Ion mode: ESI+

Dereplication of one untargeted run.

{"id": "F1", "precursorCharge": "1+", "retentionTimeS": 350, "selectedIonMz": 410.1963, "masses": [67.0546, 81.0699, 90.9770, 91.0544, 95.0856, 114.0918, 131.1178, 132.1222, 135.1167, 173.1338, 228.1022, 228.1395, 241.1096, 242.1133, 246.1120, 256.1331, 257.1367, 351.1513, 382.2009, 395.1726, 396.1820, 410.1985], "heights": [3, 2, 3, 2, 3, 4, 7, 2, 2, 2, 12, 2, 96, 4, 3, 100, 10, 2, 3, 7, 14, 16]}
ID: No confident match or formula.

{"id": "F2", "precursorCharge": "1+", "retentionTimeS": 353, "selectedIonMz": 332.2216, "masses": [69.0703, 149.0596, 166.0503, 191.0705, 208.0970, 209.1004, 264.1593, 271.2056, 332.2209], "heights": [21, 3, 4, 5, 100, 6, 15, 4, 2], "annotation": ["C5H9+", "", "C8H8NO3+", "C11H11O3+", "C11H14NO3+", "", "C15H22NO3+ loss of C5H8", "C19H27O+ loss of CH3NO2", "precursor"]}
ID: Ion formula C20H30NO3+; adduct and structure open. (p = 0.99)

{"id": "F3", "precursorCharge": "1+", "retentionTimeS": 361, "selectedIonMz": 398.2325, "masses": [131.0494, 137.0599, 149.0600, 174.0915, 188.1070, 201.1144, 202.1227, 214.1228, 216.1385, 217.1416, 228.1388, 229.1453, 230.1539, 242.1541, 306.1486, 309.1470, 310.1425, 322.1438, 350.1758, 351.1830, 366.2066, 367.2100], "heights": [3, 8, 5, 3, 10, 4, 28, 4, 26, 3, 14, 4, 5, 5, 15, 3, 3, 5, 17, 15, 100, 13], "annotation": ["", "C8H9O2+", "C9H9O2+", "", "C12H14NO+", "", "C13H16NO+", "C14H16NO+", "C14H18NO+", "", "C15H18NO+", "", "C15H20NO+", "C16H20NO+", "", "", "", "", "C22H24NO3+ loss of C2H8O", "C22H25NO3+•", "C23H28NO3+ loss of CH4O", ""]}
ID: Likely formula C24H31NO4 ([M+H]+, ion C24H32NO4+). (p = 0.92)

{"id": "F4", "precursorCharge": "1+", "retentionTimeS": 364, "selectedIonMz": 308.2206, "masses": [67.0547, 71.0860, 81.0702, 90.9766, 93.0697, 95.0855, 97.1010, 99.0806, 107.0855, 109.1015, 125.0960, 135.0804, 137.0959, 153.0904, 164.1066, 165.1278, 192.1385, 262.2162, 263.2011, 290.2109, 291.1930, 308.2216], "heights": [6, 10, 10, 22, 16, 9, 6, 18, 18, 8, 8, 9, 8, 7, 39, 21, 100, 7, 9, 82, 7, 17], "annotation": ["C5H7+", "C5H11+", "C6H9+", "", "C7H9+", "C7H11+", "C7H13+", "C6H11O+", "C8H11+", "C8H13+", "C8H13O+", "C9H11O+", "C9H13O+", "C9H13O2+", "C10H14NO+", "C11H17O+", "C12H18NO+", "C17H28NO+ loss of CH2O2", "C17H27O2+ loss of CH3NO", "C18H28NO2+ loss of H2O", "", "precursor"]}
ID: Ion formula C18H30NO3+; adduct and structure open. (p = 0.99)

{"id": "F5", "precursorCharge": "1+", "retentionTimeS": 365, "selectedIonMz": 325.2365, "masses": [69.0703, 71.0858, 81.0701, 93.0699, 95.0855, 99.0804, 107.0857, 109.0648, 109.1013, 111.0807, 119.0856, 121.1012, 133.1015, 139.1117, 165.1274, 181.1588, 251.1644, 261.2208, 279.2308, 289.2159, 307.2264, 308.2303], "heights": [8, 21, 17, 10, 18, 20, 8, 14, 7, 6, 9, 9, 7, 9, 55, 16, 8, 22, 7, 48, 100, 7], "annotation": ["C5H9+", "C5H11+", "C6H9+", "C7H9+", "C7H11+", "C6H11O+", "C8H11+", "C7H9O+", "C8H13+", "C7H11O+", "C9H11+", "C9H13+", "C10H13+", "C9H15O+", "C11H17O+", "C12H21O+", "C15H23O3+ loss of C4H10O", "C18H29O+ loss of CH2O2 + H2O", "C18H31O2+ loss of CH2O2", "C19H29O2+ loss of 2 H2O", "C19H31O3+ loss of H2O", ""]}
ID: Likely formula C19H32O4 ([M+H]+, ion C19H33O4+). (p = 0.94)
